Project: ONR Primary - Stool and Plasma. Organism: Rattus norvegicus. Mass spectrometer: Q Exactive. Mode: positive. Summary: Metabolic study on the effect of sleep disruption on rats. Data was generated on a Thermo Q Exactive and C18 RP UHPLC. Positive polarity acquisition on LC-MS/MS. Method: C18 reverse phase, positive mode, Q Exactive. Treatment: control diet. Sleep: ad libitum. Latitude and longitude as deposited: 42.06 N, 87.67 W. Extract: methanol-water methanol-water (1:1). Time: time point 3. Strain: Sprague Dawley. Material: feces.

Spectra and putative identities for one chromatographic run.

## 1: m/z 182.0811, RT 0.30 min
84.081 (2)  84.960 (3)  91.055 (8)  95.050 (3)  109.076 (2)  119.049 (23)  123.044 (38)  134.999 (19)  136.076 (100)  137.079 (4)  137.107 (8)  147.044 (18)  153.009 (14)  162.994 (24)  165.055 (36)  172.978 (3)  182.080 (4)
C9H11NO3, [M+H]+: Tyrosine or an isomer (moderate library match). NC(Cc1ccc(O)cc1)C(=O)O. Compound class: Carboxylic acids and derivatives.
Assigned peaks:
- 182.080: precursor
- 165.055: C9H9O3+ loss of NH3
- 147.044: C9H7O2+ loss of H2O + NH3
- 136.076: C8H10NO+ loss of CH2O2
- 123.044: C7H7O2+ loss of C2H5NO
- 119.049: C8H7O+ loss of CH5NO2
- 95.050: C6H7O+ loss of C3H5NO2
- 91.055: C7H7+ loss of C2H5NO3

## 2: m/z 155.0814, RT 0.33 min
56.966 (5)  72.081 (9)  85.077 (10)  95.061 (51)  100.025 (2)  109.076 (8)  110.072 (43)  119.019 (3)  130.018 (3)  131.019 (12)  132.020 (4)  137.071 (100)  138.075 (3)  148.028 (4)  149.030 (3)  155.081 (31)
C7H11N2O2+; most likely C7H10N2O2 as [M+H]+. No structure assigned.
Chance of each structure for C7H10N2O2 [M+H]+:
- 10% 3-(1-methylimidazol-4-yl)propanoic acid, Cn1cnc(CCC(=O)O)c1
- 90% not listed
Assigned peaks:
- 155.081: precursor
- 137.071: C7H9N2O+ loss of H2O
- 109.076: C6H9N2+ loss of CH2O2
- 95.061: C5H7N2+ loss of C2H4O2
- 85.077: C4H9N2+ loss of C3H2O2
- 72.081: C4H10N+ loss of C3HNO2

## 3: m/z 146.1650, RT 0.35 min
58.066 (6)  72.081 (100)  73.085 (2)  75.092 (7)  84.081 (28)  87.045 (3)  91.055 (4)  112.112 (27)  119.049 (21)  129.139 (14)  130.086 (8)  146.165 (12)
spermidine, C7H19N3, [M+H]+, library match (level 2). SMILES NCCCCNCCCN.
Assigned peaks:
- 146.165: precursor
- 129.139: C7H17N2+ loss of NH3
- 75.092: C3H11N2+ loss of C4H9N
- 72.081: C4H10N+ loss of C3H10N2
- 58.066: C3H8N+ loss of C4H12N2
